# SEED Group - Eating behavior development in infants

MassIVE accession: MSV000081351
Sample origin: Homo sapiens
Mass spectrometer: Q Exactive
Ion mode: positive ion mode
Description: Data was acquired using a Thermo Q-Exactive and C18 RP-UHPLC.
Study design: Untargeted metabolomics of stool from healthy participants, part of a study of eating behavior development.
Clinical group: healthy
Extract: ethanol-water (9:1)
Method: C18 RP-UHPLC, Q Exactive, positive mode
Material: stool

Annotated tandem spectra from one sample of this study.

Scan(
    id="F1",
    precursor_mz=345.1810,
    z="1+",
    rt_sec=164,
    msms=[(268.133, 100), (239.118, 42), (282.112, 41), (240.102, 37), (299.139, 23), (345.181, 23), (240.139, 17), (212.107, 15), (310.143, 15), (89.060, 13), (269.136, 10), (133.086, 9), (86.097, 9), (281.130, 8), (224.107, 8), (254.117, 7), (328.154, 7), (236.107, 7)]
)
Composition C19H25N2O4+; not identified further.
Annotated peaks: 86.097: C5H12N+ | 212.107: C14H14NO+ | 224.107: C15H14NO+ | 236.107: C16H14NO+ | 239.118: C15H15N2O+ | 240.102: C15H14NO2+ | 240.139: C16H18NO+ | 254.117: C16H16NO2+ (loss of C3H9NO2) | 268.133: C17H18NO2+ (loss of C2H7NO2) | 281.130: C17H17N2O2+ (loss of C2H8O2) | 282.112: C17H16NO3+ (loss of C2H9NO) | 299.139: C17H19N2O3+ (loss of C2H6O) | 310.143: C19H20NO3+ (loss of H2O + NH3) | 328.154: C19H22NO4+ (loss of NH3) | 345.181: C19H25N2O4+ precursor

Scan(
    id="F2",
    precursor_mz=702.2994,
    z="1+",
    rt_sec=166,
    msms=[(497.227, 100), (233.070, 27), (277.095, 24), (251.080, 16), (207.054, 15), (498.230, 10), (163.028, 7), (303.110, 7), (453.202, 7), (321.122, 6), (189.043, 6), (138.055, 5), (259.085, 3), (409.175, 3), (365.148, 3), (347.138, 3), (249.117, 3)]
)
Not annotated.

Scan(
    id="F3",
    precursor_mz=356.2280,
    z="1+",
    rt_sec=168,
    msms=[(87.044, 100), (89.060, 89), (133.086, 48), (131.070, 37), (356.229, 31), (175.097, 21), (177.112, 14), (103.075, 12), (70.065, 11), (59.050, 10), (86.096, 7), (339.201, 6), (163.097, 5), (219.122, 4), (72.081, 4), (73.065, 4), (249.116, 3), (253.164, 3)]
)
Likely formula C15H30O8 ([M+NH4]+, ion C15H34NO8+).
Annotated peaks: 59.050: C3H7O+ | 87.044: C4H7O2+ | 89.060: C4H9O2+ | 103.075: C5H11O2+ | 131.070: C6H11O3+ | 163.097: C7H15O4+ | 175.097: C8H15O4+ | 177.112: C8H17O4+ | 339.201: C15H31O8+ (loss of NH3) | 356.229: C15H34NO8+ precursor
Ranked candidates for C15H30O8 [M+NH4]+: COCCOCCOCCOCCOCCOCCC(=O)OC (40%) | COCCOCCOCCOCCOCCOCCOCC=O (4%) | none of these (56%)

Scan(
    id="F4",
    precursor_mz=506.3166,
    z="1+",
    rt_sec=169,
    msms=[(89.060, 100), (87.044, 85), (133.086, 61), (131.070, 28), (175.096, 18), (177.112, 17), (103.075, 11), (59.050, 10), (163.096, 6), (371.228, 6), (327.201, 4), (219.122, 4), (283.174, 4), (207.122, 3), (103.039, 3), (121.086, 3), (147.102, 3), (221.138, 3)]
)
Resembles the [M+NH4]+ spectrum of undecaethylene glycol (OCCOCCOCCOCCOCCOCCOCCOCCOCCOCCOCCO, m/z 520.3328); the precursor differs by -CH2. Formula C21H44O12, [M+NH4]+. Treat the relationship as a lead only.
Annotated peaks: 59.050: C3H7O+ | 87.044: C4H7O2+ | 89.060: C4H9O2+ | 131.070: C6H11O3+ | 163.096: C7H15O4+ | 175.096: C8H15O4+ | 177.112: C8H17O4+ | 207.122: C9H19O5+ | 221.138: C10H21O5+

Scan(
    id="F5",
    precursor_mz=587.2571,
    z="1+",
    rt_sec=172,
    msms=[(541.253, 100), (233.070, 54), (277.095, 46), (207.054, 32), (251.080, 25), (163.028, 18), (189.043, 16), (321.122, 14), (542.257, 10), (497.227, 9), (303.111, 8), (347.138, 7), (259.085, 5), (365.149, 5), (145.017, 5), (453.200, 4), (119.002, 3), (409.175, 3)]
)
Unassigned.

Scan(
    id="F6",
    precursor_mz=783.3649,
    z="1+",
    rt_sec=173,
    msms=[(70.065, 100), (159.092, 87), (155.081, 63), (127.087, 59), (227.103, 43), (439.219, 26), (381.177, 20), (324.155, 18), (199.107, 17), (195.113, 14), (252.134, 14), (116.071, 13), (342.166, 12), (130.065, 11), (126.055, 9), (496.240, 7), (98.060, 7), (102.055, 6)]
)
Likely formula C37H50N8O11 ([M+H]+, ion C37H51N8O11+).
Annotated peaks: 70.065: C4H8N+ | 98.060: C5H8NO+ | 102.055: C4H8NO2+ | 116.071: C5H10NO2+ | 126.055: C6H8NO2+ | 127.087: C6H11N2O+ | 130.065: C9H8N+ | 155.081: C7H11N2O2+ | 159.092: C10H11N2+ | 195.113: C10H15N2O2+ | 199.107: C9H15N2O3+ | 227.103: C10H15N2O4+ | 252.134: C12H18N3O3+ | 324.155: C15H22N3O5+

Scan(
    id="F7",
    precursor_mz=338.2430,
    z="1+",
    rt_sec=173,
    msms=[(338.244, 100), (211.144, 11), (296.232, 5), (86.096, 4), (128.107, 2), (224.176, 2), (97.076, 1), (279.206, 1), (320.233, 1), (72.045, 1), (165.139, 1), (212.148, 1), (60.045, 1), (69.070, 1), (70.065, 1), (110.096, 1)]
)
Likely formula C18H31N3O3 ([M+H]+, ion C18H32N3O3+).
Annotated peaks: 60.045: C2H6NO+ | 69.070: C5H9+ | 70.065: C4H8N+ | 72.045: C3H6NO+ | 86.096: C5H12N+ | 97.076: C5H9N2+ | 110.096: C7H12N+ | 128.107: C7H14NO+ | 165.139: C10H17N2+ | 211.144: C11H19N2O2+ | 224.176: C12H22N3O+ | 279.206: C16H27N2O2+ (loss of C2H5NO) | 296.232: C16H30N3O2+ (loss of C2H2O) | 320.233: C18H30N3O2+ (loss of H2O) | 338.244: C18H32N3O3+ precursor

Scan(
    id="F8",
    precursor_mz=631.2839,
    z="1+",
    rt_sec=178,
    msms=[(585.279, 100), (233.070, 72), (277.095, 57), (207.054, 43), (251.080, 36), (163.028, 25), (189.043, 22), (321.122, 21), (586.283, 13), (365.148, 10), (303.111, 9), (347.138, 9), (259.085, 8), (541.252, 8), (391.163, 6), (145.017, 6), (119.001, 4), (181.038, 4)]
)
No confident match or formula.

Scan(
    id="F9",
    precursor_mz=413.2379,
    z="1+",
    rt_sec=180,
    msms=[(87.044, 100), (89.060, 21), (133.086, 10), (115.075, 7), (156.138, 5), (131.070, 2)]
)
Likely formula C18H36O10 ([M+H]+, ion C18H37O10+).
Annotated peaks: 87.044: C4H7O2+ | 89.060: C4H9O2+ | 115.075: C6H11O2+
Ranked candidates for C18H36O10 [M+H]+: CC(=O)OCCOCCOCCOCCOCCOCCOCCOCCO (in silico) (15%) | OCCOCCOCCOC=COCCOCCOCCOCCOCCO (8%) | COC(=O)CCOCCOCCOCCOCCOCCOCCOCCO (7%) | none of these (70%)

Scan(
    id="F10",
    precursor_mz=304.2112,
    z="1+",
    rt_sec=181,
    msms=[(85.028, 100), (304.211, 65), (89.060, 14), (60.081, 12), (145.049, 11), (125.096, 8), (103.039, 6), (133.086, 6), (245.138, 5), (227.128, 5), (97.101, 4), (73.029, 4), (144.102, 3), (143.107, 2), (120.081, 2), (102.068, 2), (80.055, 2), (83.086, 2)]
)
Fragments are those of a acylcarnitine. Mass fits CAR 8:0;O, C15H29NO5, as [M+H]+.
Annotated peaks: 60.081: C3H10N+ | 85.028: C4H5O2+ | 89.060: C4H9O2+ | 97.101: C7H13+ | 103.039: C4H7O3+ | 125.096: C8H13O+ | 145.049: C6H9O4+ | 227.128: C12H19O4+ (loss of C3H11NO) | 245.138: C12H21O5+ (loss of C3H9N) | 304.211: C15H30NO5+ precursor

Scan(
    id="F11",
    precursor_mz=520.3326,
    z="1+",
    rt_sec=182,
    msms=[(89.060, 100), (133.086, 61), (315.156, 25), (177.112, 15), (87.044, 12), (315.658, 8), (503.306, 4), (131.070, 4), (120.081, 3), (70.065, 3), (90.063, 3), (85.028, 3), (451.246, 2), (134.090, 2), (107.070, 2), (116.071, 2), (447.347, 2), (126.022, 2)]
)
[M+NH4]+ of C22H46O12. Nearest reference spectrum undecaethylene glycol, OCCOCCOCCOCCOCCOCCOCCOCCOCCOCCOCCO; the fit is partial, so an isomer is as likely.
Annotated peaks: 87.044: C4H7O2+ | 89.060: C4H9O2+ | 131.070: C6H11O3+ | 177.112: C8H17O4+ | 503.306: C22H47O12+ (loss of NH3)

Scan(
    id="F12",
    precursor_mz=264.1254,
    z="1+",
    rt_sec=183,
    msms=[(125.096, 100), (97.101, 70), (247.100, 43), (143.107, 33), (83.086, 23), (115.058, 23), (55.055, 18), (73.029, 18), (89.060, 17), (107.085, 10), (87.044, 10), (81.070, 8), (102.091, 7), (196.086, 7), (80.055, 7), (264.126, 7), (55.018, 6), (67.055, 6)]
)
Composition C11H22NO4S+; not identified further.
Annotated peaks: 55.018: C3H3O+ | 55.055: C4H7+ | 67.055: C5H7+ | 73.029: C3H5O2+ | 81.070: C6H9+ | 83.086: C6H11+ | 87.044: C4H7O2+ | 89.060: C4H9O2+ | 97.101: C7H13+ | 102.091: C5H12NO+ | 107.085: C8H11+ | 115.058: C6H11S+ | 125.096: C8H13O+ | 143.107: C8H15O2+ | 247.100: C11H19O4S+ (loss of NH3) | 264.126: C11H22NO4S+ precursor

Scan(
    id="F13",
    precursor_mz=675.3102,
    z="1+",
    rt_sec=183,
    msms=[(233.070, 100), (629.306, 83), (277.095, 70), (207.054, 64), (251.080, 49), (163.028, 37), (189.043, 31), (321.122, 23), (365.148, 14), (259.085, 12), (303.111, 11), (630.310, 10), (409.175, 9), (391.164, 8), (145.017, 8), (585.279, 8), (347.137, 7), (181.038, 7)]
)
Unknown.

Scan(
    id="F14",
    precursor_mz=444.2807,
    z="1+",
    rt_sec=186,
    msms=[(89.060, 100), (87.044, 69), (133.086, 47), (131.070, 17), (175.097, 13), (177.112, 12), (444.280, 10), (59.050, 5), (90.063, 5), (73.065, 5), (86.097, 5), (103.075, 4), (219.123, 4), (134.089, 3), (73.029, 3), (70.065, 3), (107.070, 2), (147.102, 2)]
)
Likely formula C19H38O10 ([M+NH4]+, ion C19H42NO10+).
Annotated peaks: 59.050: C3H7O+ | 73.065: C4H9O+ | 87.044: C4H7O2+ | 89.060: C4H9O2+ | 103.075: C5H11O2+ | 131.070: C6H11O3+ | 175.097: C8H15O4+ | 177.112: C8H17O4+ | 444.280: C19H42NO10+ precursor
Ranked candidates for C19H38O10 [M+NH4]+: COCCOCCOCCOCCOCCOCCOCCOCCC(=O)OC (14%) | OCCOCCOCCOCCOCCOCCOCCOCCOCC1CO1 (5%) | none of these (81%)

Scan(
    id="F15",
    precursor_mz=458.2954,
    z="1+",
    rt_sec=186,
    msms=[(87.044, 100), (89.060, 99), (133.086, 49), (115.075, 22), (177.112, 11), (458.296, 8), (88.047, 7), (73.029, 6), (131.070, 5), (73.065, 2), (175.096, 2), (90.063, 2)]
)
Likely formula C20H40O10 ([M+NH4]+, ion C20H44NO10+).
Annotated peaks: 73.029: C3H5O2+ | 87.044: C4H7O2+ | 89.060: C4H9O2+ | 115.075: C6H11O2+ | 131.070: C6H11O3+ | 177.112: C8H17O4+ | 458.296: C20H44NO10+ precursor
Ranked candidates: 1,4,7,10,13,16,19,22,25,28-decaoxacyclotriacontane, C1COCCOCCOCCOCCOCCOCCOCCOCCOCCO1 as [M+NH4]+ (15%) | NCCOCCOCCOCCOCCOCCOCCOCCOCCOCCO as [M+H]+ (11%) | C=COCCOCCOCCOCCOCCOCCOCCOCCOCCO as [M+NH4]+ (in silico) (8%) | none of these (66%)

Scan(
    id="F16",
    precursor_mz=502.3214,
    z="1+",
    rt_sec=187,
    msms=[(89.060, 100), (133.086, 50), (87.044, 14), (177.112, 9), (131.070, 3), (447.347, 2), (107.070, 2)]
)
Composition C22H48NO11+; not identified further.
Annotated peaks: 87.044: C4H7O2+ | 89.060: C4H9O2+ | 177.112: C8H17O4+
Ranked candidates: NCCOCCOCCOCCOCCOCCOCCOCCOCCOCCOCCO as [M+H]+ (14%) | C=COCCOCCOCCOCCOCCOCCOCCOCCOCCOCCO as [M+NH4]+ (14%) | 1,4,7,10,13,16,19,22,25,28,31-undecaoxacyclotritriacontane, C1COCCOCCOCCOCCOCCOCCOCCOCCOCCOCCO1 as [M+NH4]+ (6%) | CC(C)(C)OC(=O)COCCOCCOCCOCCOCCOCCOCCOCCO as [M+NH4]+ (3%) | none of these (63%)

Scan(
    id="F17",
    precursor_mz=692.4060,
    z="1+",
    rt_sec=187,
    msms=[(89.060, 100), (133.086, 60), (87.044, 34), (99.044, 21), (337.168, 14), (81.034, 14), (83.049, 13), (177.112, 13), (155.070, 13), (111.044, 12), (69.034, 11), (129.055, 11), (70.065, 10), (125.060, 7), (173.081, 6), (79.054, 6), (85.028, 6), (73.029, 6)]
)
Likely formula C30H58O16 ([M+NH4]+, ion C30H62NO16+).
Annotated peaks: 69.034: C4H5O+ | 73.029: C3H5O2+ | 79.054: C6H7+ | 81.034: C5H5O+ | 83.049: C5H7O+ | 85.028: C4H5O2+ | 87.044: C4H7O2+ | 89.060: C4H9O2+ | 99.044: C5H7O2+ | 111.044: C6H7O2+ | 125.060: C7H9O2+ | 129.055: C6H9O3+ | 155.070: C8H11O3+ | 173.081: C8H13O4+ | 177.112: C8H17O4+ | 337.168: C21H23NO3+•
Ranked candidates for C30H58O16 [M+NH4]+: OCCOCCOCCOCCOCCOCCOC1COC2C(OCCOCCOCCOCCOCCOCCO)COC12 (in silico) (13%) | O=C(O)CCCCC(=O)OCCOCCOCCOCCOCCOCCOCCOCCOCCOCCOCCOCCO (5%) | O=C(CCCCC(=O)OCCOCCOCCOCCOCCOCCO)OCCOCCOCCOCCOCCOCCO (in silico) (3%) | none of these (79%)

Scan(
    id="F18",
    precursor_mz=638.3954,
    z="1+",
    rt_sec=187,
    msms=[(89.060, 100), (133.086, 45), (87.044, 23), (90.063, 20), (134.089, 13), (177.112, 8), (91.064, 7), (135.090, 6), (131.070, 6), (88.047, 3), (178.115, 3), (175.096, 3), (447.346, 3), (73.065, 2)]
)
Likely formula C27H56O15 ([M+NH4]+, ion C27H60NO15+).
Annotated peaks: 87.044: C4H7O2+ | 89.060: C4H9O2+ | 131.070: C6H11O3+ | 177.112: C8H17O4+
Ranked candidates for C27H56O15 [M+NH4]+: OCCOCCOCCOCCOCCOCCOCCOCCOCCOCCOCCOCOCCOCCO (11%) | OCCOCCOCCOCCOCCOCCOCC(O)COCCOCCOCCOCCOCCOCCO (in silico) (10%) | none of these (79%)

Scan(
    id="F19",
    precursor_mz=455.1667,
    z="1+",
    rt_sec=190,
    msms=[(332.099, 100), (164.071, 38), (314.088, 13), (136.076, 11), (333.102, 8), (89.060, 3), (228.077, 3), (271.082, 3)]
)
Best formula C21H22N6O6 as [M+H]+; not identified further.
Annotated peaks: 136.076: C8H10NO+ | 164.071: C9H10NO2+ | 314.088: C14H12N5O4+ | 332.099: C14H14N5O5+

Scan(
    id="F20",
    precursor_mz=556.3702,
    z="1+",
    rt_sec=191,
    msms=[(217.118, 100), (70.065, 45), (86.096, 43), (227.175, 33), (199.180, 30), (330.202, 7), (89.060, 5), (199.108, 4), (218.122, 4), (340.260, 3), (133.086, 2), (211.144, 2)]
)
Likely formula C27H49N5O7 ([M+H]+, ion C27H50N5O7+). Likely class: Polypeptides.
Annotated peaks: 70.065: C4H8N+ | 86.096: C5H12N+ | 199.180: C11H23N2O+ | 217.118: C9H17N2O4+ | 227.175: C12H23N2O2+ | 330.202: C15H28N3O5+

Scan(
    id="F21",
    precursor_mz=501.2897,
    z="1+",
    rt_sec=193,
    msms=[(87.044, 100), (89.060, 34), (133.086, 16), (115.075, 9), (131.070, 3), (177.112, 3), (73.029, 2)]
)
Composition C22H45O12+; not identified further.
Annotated peaks: 87.044: C4H7O2+ | 89.060: C4H9O2+ | 115.075: C6H11O2+

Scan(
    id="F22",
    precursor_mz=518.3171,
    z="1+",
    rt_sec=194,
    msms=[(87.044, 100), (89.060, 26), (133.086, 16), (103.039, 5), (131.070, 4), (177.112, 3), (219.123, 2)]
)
Level 3: related to the [M+NH4]+ ion of undecaethylene glycol, OCCOCCOCCOCCOCCOCCOCCOCCOCCOCCOCCO, with -H2 (-2.0157 Da). Likely C22H44O12, observed as [M+NH4]+. The link is tentative.
Annotated peaks: 87.044: C4H7O2+ | 89.060: C4H9O2+ | 131.070: C6H11O3+ | 177.112: C8H17O4+ | 219.123: C10H19O5+

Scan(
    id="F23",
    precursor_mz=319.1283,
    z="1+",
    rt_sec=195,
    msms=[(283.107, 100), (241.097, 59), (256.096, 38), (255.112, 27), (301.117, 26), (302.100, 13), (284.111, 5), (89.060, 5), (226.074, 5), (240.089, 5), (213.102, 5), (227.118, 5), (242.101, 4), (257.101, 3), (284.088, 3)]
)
Likely formula C16H18N2O5 ([M+H]+, ion C16H19N2O5+).
Annotated peaks: 89.060: C4H9O2+ | 213.102: C13H13N2O+ | 227.118: C14H15N2O+ (loss of C2H4O4) | 241.097: C14H13N2O2+ (loss of C2H6O3) | 255.112: C15H15N2O2+ (loss of CH2O2 + H2O) | 256.096: C15H14NO3+ (loss of CH5NO2) | 283.107: C16H15N2O3+ (loss of 2 H2O) | 301.117: C16H17N2O4+ (loss of H2O)
Ranked candidates for C16H18N2O5 [M+H]+: C=CC1=C(C)C(=O)NC1=CC1(O)NC(=O)C(CCC(=O)O)=C1C (16%) | C=CC1=C(C)C(=O)NC1(O)C=C1NC(=O)C(CCC(=O)O)=C1C (15%) | C=CC1=C(C)C(O)(C=C2NC(=O)C(CCC(=O)O)=C2C)NC1=O (12%) | C=CC1=C(C)C(=CC2(O)NC(=O)C(CCC(=O)O)=C2C)NC1=O (12%) | none of these (45%)

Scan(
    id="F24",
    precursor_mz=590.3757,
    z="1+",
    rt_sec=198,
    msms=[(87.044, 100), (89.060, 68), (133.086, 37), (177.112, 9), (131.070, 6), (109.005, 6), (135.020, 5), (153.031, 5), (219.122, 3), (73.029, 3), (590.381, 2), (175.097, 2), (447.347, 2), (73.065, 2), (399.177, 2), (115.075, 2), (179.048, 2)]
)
Likely formula C26H52O13 ([M+NH4]+, ion C26H56NO13+).
Annotated peaks: 87.044: C4H7O2+ | 89.060: C4H9O2+ | 131.070: C6H11O3+ | 177.112: C8H17O4+ | 590.381: C26H56NO13+ precursor
Ranked candidates: CC(C)(C)OC(=O)COCCOCCOCCOCCOCCOCCOCCOCCOCCOCCO as [M+NH4]+ (19%) | NCCOCCOCCOCCOCCOCCOCCOCCOCCOCCOCCOCCOCCO as [M+H]+ (7%) | CCOCCOCCOCCOCCOCCOCCOCCOCCOCCOCCOCCC(=O)OC as [M+NH4]+ (5%) | OCCOCCOCCOCCOCCOCCNCCOCCOCCOCCOCCOCCOCCO as [M+H]+ (4%) | C1COCCOCCOCCOCCOCCOCCOCCOCCOCCOCCOCCOCCO1 as [M+NH4]+ (4%) | none of these (61%)

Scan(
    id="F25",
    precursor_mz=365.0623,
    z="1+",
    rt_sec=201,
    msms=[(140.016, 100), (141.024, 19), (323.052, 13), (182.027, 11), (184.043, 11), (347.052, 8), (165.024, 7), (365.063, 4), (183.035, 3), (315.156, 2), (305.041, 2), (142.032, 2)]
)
Likely formula C16H16N2O4S2 ([M+H]+, ion C16H17N2O4S2+).
Annotated peaks: 140.016: C6H6NOS+ | 141.024: C6H7NOS+• | 182.027: C8H8NO2S+ | 184.043: C8H10NO2S+ | 323.052: C14H15N2O3S2+ (loss of C2H2O) | 347.052: C16H15N2O3S2+ (loss of H2O) | 365.063: C16H17N2O4S2+ precursor
Ranked candidates for C16H16N2O4S2 [M+H]+: CC(=O)Nc1ccc(O)c(SSc2cc(NC(C)=O)ccc2O)c1 (30%) | CC(=O)Nc1ccc(SSc2ccc(NC(C)=O)c(O)c2)cc1O (in silico) (7%) | none of these (63%)

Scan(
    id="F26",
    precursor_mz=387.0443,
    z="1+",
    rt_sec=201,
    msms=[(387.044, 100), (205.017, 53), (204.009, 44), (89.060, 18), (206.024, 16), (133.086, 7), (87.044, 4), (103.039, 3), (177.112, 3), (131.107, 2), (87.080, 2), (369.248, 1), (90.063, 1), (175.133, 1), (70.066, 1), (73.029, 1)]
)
Composition C16H16N2NaO4S2+; not identified further.
Annotated peaks: 87.044: C4H7O2+ | 103.039: C4H7O3+ | 387.044: C16H16N2NaO4S2+ precursor

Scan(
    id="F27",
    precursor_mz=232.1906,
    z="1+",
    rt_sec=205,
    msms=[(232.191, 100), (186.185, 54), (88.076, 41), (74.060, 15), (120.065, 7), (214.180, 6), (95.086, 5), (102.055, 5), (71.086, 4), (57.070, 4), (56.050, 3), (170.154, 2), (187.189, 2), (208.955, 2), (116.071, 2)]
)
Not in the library, but it fragments like a known compound (CCCCCCCCNC(CO)C(=O)O) offset by +14.0157 = +CH2. Likely C12H25NO3, observed as [M+H]+. The link is tentative.
Annotated peaks: 56.050: C3H6N+ | 57.070: C4H9+ | 71.086: C5H11+ | 74.060: C3H8NO+ | 88.076: C4H10NO+ | 102.055: C4H8NO2+ | 116.071: C5H10NO2+ | 120.065: C4H10NO3+ | 186.185: C11H24NO+ (loss of CH2O2) | 214.180: C12H24NO2+ (loss of H2O) | 232.191: C12H26NO3+ precursor

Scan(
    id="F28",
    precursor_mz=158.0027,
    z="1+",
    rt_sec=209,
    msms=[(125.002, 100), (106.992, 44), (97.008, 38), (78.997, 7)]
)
Unassigned.

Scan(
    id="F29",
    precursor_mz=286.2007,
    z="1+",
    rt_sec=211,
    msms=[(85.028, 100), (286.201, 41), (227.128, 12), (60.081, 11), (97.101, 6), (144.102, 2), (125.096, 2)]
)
Composition C15H28NO4+; not identified further.
Annotated peaks: 60.081: C3H10N+ | 85.028: C4H5O2+ | 97.101: C7H13+ | 227.128: C12H19O4+ (loss of C3H9N) | 286.201: C15H28NO4+ precursor
